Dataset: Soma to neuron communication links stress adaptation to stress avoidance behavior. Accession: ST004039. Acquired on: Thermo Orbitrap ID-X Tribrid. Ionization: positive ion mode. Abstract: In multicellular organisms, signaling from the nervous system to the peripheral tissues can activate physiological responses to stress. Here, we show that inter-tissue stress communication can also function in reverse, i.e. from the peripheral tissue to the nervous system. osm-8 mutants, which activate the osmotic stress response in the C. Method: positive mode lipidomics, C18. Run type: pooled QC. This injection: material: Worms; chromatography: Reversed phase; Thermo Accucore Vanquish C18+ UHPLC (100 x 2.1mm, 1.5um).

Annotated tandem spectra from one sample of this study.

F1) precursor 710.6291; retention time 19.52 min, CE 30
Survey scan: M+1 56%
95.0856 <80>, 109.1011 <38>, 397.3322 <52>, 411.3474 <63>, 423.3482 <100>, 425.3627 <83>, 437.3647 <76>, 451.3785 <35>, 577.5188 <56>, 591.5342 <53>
[M+NH4]+ of TG 40:1, C43H80O6 (rule-based lipid annotation).
Peaks: 95.0856: C7H11+; 109.1011: C8H13+; 425.3627: C26H49O4+; 451.3785: C28H51O4+; 577.5188: C37H69O4+; 591.5342: C38H71O4+

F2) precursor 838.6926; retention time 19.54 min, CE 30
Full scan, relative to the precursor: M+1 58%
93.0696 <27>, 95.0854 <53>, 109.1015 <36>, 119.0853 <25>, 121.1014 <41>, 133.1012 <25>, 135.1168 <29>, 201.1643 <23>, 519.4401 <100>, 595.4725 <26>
Ion C53H92NO6+, likely [M+NH4]+ of C53H88O6; structure open.
Peaks: 93.0696: C7H9+; 95.0854: C7H11+; 109.1015: C8H13+; 119.0853: C9H11+; 121.1014: C9H13+; 133.1012: C10H13+; 135.1168: C10H15+; 201.1643: C15H21+; 519.4401: C33H59O4+; 595.4725: C39H63O4+

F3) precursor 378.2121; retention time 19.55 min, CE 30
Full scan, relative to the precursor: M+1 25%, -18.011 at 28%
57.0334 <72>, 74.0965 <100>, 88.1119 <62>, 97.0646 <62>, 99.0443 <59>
Best ion formula, uncertain: C17H32NO8+.
Peaks: 57.0334: C3H5O+; 74.0965: C4H12N+; 88.1119: C5H14N+; 97.0646: C6H9O+; 99.0443: C5H7O2+

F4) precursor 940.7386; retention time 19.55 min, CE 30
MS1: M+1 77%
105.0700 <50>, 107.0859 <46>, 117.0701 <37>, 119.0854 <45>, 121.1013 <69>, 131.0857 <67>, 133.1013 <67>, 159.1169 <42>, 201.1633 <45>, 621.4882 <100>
Composition C61H98NO6+; not identified further.
Peaks: 105.0700: C8H9+; 107.0859: C8H11+; 117.0701: C9H9+; 119.0854: C9H11+; 121.1013: C9H13+; 131.0857: C10H11+; 133.1013: C10H13+; 159.1169: C12H15+; 201.1633: C15H21+; 621.4882: C41H65O4+

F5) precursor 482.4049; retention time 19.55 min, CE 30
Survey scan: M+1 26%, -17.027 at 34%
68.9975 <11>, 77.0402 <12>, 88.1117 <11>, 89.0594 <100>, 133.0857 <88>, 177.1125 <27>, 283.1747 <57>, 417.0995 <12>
Ion C25H56NO7+, likely [M+NH4]+ of C25H52O7; structure open.
Peaks: 68.9975: C3HO2+; 283.1747: C12H27O7+
Candidates for C25H52O7 [M+NH4]+, with the chance of each: CCCCCCCCCCCCCOCCOCCOCCOCCOCCOCCO (28%); CCCCCCCCCCCC(C)OCCOCCOCCOCCOCCOCCO (in silico) (6%); other (66%)

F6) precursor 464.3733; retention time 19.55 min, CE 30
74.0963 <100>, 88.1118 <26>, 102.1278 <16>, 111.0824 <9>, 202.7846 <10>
Composition C28H50NO4+; not identified further.
Peaks: 74.0963: C4H12N+; 88.1118: C5H14N+; 102.1278: C6H16N+

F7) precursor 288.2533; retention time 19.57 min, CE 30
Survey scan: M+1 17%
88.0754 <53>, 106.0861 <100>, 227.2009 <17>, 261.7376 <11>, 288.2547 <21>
[M+H]+ of C16H33NO3: Lauryl diethanolamide, CCCCCCCCCCCC(=O)N(CCO)CCO, or an isomer much like it.
Peaks: 88.0754: C4H10NO+; 106.0861: C4H12NO2+; 227.2009: C14H27O2+ (C2H7NO lost); 288.2547: precursor
Candidates for C16H33NO3 [M+H]+, with the chance of each: Lauryl diethanolamide, CCCCCCCCCCCC(=O)N(CCO)CCO (16%); other (84%)

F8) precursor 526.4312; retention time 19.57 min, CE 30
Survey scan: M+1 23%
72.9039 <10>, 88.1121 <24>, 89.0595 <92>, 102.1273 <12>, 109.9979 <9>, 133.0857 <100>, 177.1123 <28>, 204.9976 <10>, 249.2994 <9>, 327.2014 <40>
Composition C27H60NO8+; not identified further. Likely class: Organooxygen compounds.
Peaks: 327.2014: C14H31O8+

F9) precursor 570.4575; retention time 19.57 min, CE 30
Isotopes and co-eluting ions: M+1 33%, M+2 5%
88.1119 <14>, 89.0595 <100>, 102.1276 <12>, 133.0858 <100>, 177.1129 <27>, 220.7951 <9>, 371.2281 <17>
Ion C29H64NO9+, likely [M+NH4]+ of C29H60O9; structure open. Likely class: Organooxygen compounds.
Peaks: 89.0595: C4H9O2+; 133.0858: C6H13O3+
Candidates for C29H60O9 [M+NH4]+, with the chance of each: CCCCCCCCCCCC(C)OCCOCCOCCOCCOCCOCCOCCOCCO (26%); CCCCCCCCCCCCCOCCOCCOCCOCCOCCOCCOCCOCCO (14%); CCCCCCCCCCC(CC)OCCOCCOCCOCCOCCOCCOCCOCCO (in silico) (4%); CCCCCCC(CCCCCC)OCCOCCOCCOCCOCCOCCOCCOCCO (in silico) (3%); other (53%)

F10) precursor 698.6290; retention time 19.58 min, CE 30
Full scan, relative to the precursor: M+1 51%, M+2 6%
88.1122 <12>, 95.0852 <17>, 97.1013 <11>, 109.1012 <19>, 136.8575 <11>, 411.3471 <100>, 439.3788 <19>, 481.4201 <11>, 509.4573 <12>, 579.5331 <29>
Ion C42H84NO6+, likely [M+NH4]+ of C42H80O6; structure open. Likely class: Glycerolipids.
Peaks: 95.0852: C7H11+; 97.1013: C7H13+; 109.1012: C8H13+; 411.3471: C25H47O4+; 579.5331: C37H71O4+

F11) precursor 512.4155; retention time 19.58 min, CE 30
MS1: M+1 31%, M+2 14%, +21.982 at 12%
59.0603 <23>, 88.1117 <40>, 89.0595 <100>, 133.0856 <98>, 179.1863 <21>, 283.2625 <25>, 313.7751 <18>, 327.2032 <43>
Composition C26H58NO8+; not identified further. Likely class: Organooxygen compounds.
Peaks: 89.0595: C4H9O2+; 133.0856: C6H13O3+

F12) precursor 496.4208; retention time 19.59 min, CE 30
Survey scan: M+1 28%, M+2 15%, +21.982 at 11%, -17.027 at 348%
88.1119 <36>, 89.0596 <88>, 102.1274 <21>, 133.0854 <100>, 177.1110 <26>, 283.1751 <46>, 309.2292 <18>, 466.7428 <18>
Composition C26H58NO7+; not identified further.
Peaks: 283.1751: C12H27O7+

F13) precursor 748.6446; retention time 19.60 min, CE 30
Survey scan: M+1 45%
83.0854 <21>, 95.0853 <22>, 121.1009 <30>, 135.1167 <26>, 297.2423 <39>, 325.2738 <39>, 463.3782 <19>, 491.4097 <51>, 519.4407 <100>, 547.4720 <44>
[M+NH4]+ of TG 43:3, C46H82O6 (rule-based lipid annotation). Only the total of carbons and double bonds is known.
Peaks: 83.0854: C6H11+; 95.0853: C7H11+; 121.1009: C9H13+; 135.1167: C10H15+; 297.2423: C18H33O3+; 325.2738: C20H37O3+; 463.3782: C29H51O4+; 491.4097: C31H55O4+; 519.4407: C33H59O4+; 547.4720: C35H63O4+

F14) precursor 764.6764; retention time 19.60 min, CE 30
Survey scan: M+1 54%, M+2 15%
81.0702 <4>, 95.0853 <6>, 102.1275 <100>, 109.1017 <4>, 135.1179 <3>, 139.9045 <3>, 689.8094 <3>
Composition C47H90NO6+; not identified further. Likely class: Glycerolipids.
Peaks: 81.0702: C6H9+; 95.0853: C7H11+; 109.1017: C8H13+

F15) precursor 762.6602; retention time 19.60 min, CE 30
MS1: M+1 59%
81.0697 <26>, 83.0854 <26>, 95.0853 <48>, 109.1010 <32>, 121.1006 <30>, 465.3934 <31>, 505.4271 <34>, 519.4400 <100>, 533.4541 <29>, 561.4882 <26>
Composition C47H88NO6+; not identified further. Likely class: Glycerolipids.
Peaks: 81.0697: C6H9+; 83.0854: C6H11+; 95.0853: C7H11+; 109.1010: C8H13+; 121.1006: C9H13+; 465.3934: C29H53O4+; 519.4400: C33H59O4+; 533.4541: C34H61O4+; 561.4882: C36H65O4+

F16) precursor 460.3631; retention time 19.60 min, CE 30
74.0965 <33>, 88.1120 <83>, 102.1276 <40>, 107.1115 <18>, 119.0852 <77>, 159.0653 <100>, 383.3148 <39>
Composition C25H50NO6+; not identified further.
Peaks: 119.0852: C9H11+; 159.0653: C7H11O4+; 383.3148: C23H43O4+ (C2H7NO2 lost)

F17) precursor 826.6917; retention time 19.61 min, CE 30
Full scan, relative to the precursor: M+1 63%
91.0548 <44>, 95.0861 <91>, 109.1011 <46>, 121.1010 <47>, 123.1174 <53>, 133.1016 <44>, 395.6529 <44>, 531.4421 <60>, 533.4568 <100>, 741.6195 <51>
Ion C52H92NO6+, likely [M+NH4]+ of C52H88O6; structure open. Likely class: Glycerolipids.
Peaks: 91.0548: C7H7+; 95.0861: C7H11+; 109.1011: C8H13+; 121.1010: C9H13+; 123.1174: C9H15+; 133.1016: C10H13+; 533.4568: C34H61O4+

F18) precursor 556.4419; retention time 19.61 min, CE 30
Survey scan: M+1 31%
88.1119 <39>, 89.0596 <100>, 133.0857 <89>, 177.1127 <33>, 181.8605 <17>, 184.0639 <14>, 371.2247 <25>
Composition C28H62NO9+; not identified further. Likely class: Organooxygen compounds.
Peaks: 89.0596: C4H9O2+; 133.0857: C6H13O3+; 177.1127: C8H17O4+

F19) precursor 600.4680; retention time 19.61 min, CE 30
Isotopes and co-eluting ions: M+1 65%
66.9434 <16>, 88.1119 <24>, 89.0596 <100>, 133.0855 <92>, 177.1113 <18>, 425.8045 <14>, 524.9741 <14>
Composition C30H66NO10+; not identified further. Likely class: Organooxygen compounds.
Peaks: 89.0596: C4H9O2+; 133.0855: C6H13O3+; 177.1113: C8H17O4+

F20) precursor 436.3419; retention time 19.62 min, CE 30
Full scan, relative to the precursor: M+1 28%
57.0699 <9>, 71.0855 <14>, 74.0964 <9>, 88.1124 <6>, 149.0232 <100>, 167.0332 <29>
Ion C26H46NO4+, likely [M+NH4]+ of C26H42O4; structure open.
Peaks: 57.0699: C4H9+; 71.0855: C5H11+; 149.0232: C8H5O3+; 167.0332: C8H7O4+

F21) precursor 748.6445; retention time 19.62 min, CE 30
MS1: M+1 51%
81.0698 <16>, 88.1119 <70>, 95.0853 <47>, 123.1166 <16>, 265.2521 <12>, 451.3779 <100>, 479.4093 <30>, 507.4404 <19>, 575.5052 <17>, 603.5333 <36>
Composition C46H86NO6+; not identified further. Likely class: Glycerolipids.
Peaks: 81.0698: C6H9+; 95.0853: C7H11+; 123.1166: C9H15+; 265.2521: C18H33O+; 451.3779: C28H51O4+; 479.4093: C30H55O4+; 507.4404: C32H59O4+; 603.5333: C39H71O4+

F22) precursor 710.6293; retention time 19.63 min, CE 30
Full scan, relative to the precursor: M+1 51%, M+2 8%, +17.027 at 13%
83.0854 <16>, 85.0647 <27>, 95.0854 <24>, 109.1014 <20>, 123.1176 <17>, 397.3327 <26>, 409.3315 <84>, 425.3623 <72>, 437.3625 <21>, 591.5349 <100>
Best ion formula, uncertain: C43H84NO6+.
Peaks: 83.0854: C6H11+; 85.0647: C5H9O+; 95.0854: C7H11+; 109.1014: C8H13+; 409.3315: C25H45O4+; 425.3623: C26H49O4+; 437.3625: C27H49O4+; 591.5349: C38H71O4+

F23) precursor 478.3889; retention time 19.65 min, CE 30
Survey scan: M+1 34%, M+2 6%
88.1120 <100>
Composition C29H52NO4+; not identified further.
Peaks: 88.1120: C5H14N+

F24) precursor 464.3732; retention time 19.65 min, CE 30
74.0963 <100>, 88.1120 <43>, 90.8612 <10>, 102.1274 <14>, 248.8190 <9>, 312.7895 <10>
Composition C28H50NO4+; not identified further.
Peaks: 74.0963: C4H12N+; 88.1120: C5H14N+; 102.1274: C6H16N+

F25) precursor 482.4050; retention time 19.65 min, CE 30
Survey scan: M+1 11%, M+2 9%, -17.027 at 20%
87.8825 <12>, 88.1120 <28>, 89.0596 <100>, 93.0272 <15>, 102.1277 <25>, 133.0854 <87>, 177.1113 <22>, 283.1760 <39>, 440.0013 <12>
Composition C25H56NO7+; not identified further.

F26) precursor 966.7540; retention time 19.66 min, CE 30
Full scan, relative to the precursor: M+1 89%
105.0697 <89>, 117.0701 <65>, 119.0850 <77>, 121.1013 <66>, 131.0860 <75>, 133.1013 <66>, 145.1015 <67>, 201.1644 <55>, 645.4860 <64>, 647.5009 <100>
triacylglycerol; TG 60:13; C63H96O6; [M+NH4]+. Sum composition; the individual chains are not resolved.
Peaks: 105.0697: C8H9+; 117.0701: C9H9+; 119.0850: C9H11+; 121.1013: C9H13+; 131.0860: C10H11+; 133.1013: C10H13+; 145.1015: C11H13+; 645.4860: C43H65O4+; 647.5009: C43H67O4+

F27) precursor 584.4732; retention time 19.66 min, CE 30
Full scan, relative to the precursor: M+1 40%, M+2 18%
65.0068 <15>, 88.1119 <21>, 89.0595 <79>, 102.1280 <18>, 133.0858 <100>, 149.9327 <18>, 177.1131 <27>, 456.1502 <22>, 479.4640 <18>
Composition C30H66NO9+; not identified further. Likely class: Organooxygen compounds.
Peaks: 89.0595: C4H9O2+; 133.0858: C6H13O3+

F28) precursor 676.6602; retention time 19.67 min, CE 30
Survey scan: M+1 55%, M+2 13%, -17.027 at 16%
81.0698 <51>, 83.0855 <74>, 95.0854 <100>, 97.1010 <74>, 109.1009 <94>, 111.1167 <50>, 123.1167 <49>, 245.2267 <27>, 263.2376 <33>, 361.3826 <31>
Ion C44H86NO3+, likely [M+NH4]+ of C44H82O3; structure open.
Peaks: 81.0698: C6H9+; 83.0855: C6H11+; 95.0854: C7H11+; 97.1010: C7H13+; 109.1009: C8H13+; 111.1167: C8H15+; 123.1167: C9H15+; 245.2267: C18H29+; 361.3826: C26H49+

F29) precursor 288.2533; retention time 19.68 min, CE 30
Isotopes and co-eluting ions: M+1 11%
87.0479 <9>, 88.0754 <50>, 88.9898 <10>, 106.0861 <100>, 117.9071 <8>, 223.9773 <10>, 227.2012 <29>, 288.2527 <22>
[M+H]+ of C16H33NO3: Lauryl diethanolamide, CCCCCCCCCCCC(=O)N(CCO)CCO, or an isomer much like it.
Peaks: 88.0754: C4H10NO+; 106.0861: C4H12NO2+; 288.2527: precursor
Candidates for C16H33NO3 [M+H]+, with the chance of each: Lauryl diethanolamide, CCCCCCCCCCCC(=O)N(CCO)CCO (16%); other (84%)

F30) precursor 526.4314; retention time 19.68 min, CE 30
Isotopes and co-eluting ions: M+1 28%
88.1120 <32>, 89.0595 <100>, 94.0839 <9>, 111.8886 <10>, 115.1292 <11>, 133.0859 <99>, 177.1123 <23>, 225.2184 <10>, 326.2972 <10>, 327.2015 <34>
Composition C27H60NO8+; not identified further. Likely class: Organooxygen compounds.
Peaks: 327.2015: C14H31O8+

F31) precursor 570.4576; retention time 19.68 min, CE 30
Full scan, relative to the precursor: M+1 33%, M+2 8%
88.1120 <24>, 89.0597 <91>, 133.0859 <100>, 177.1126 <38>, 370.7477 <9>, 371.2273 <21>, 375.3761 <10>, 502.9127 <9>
Composition C29H64NO9+; not identified further. Likely class: Organooxygen compounds.
Peaks: 89.0597: C4H9O2+; 133.0859: C6H13O3+; 177.1126: C8H17O4+; 371.2273: C16H35O9+

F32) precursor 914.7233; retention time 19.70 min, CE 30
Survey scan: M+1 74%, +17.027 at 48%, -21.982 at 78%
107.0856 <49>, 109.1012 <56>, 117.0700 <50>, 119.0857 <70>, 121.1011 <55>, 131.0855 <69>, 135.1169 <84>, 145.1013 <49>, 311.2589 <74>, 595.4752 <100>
Composition C59H96NO6+; not identified further. Likely class: Glycerolipids.
Peaks: 107.0856: C8H11+; 109.1012: C8H13+; 117.0700: C9H9+; 119.0857: C9H11+; 121.1011: C9H13+; 131.0855: C10H11+; 135.1169: C10H15+; 145.1013: C11H13+; 595.4752: C42H61NO+•

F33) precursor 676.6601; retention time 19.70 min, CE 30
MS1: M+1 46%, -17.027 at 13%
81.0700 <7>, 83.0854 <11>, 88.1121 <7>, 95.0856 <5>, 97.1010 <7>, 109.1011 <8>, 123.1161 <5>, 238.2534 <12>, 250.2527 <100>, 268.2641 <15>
Composition C44H86NO3+; not identified further. Likely class: Sphingolipids.
Peaks: 81.0700: C6H9+; 83.0854: C6H11+; 88.1121: C5H14N+; 95.0856: C7H11+; 97.1010: C7H13+; 109.1011: C8H13+; 123.1161: C9H15+; 238.2534: C16H32N+; 250.2527: C17H32N+

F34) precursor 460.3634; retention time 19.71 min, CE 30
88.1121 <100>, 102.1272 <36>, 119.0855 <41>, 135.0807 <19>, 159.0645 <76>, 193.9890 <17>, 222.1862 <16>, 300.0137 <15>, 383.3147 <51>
Composition C25H50NO6+; not identified further.
Peaks: 119.0855: C9H11+; 135.0807: C9H11O+; 159.0645: C7H11O4+; 383.3147: C23H43O4+ (C2H7NO2 lost)

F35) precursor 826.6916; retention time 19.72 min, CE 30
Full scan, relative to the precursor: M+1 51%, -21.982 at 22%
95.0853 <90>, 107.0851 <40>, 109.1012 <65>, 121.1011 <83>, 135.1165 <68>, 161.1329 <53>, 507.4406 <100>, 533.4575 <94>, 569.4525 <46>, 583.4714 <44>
Composition C52H92NO6+; not identified further. Likely class: Glycerolipids.
Peaks: 95.0853: C7H11+; 107.0851: C8H11+; 109.1012: C8H13+; 121.1011: C9H13+; 135.1165: C10H15+; 161.1329: C12H17+; 507.4406: C32H59O4+; 533.4575: C37H59NO+•; 583.4714: C38H63O4+

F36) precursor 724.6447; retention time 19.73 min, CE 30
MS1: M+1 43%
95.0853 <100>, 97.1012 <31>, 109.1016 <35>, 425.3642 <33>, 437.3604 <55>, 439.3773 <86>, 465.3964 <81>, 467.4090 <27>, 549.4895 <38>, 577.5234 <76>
Composition C44H86NO6+; not identified further. Likely class: Glycerolipids.
Peaks: 95.0853: C7H11+; 97.1012: C7H13+; 109.1016: C8H13+; 437.3604: C27H49O4+; 439.3773: C27H51O4+; 467.4090: C29H55O4+

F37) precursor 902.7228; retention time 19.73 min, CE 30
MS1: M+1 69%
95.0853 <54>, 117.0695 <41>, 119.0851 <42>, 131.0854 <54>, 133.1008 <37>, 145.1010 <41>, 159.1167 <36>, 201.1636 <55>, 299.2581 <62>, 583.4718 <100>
Ion C58H96NO6+, likely [M+NH4]+ of C58H92O6; structure open.
Peaks: 95.0853: C7H11+; 117.0695: C9H9+; 119.0851: C9H11+; 131.0854: C10H11+; 133.1008: C10H13+; 145.1010: C11H13+; 159.1167: C12H15+; 201.1636: C15H21+; 299.2581: C18H35O3+; 583.4718: C38H63O4+

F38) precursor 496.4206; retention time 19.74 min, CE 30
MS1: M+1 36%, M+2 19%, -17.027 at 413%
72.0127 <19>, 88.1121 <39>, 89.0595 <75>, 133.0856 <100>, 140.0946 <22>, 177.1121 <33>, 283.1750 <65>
Composition C26H58NO7+; not identified further.
Peaks: 283.1750: C12H27O7+
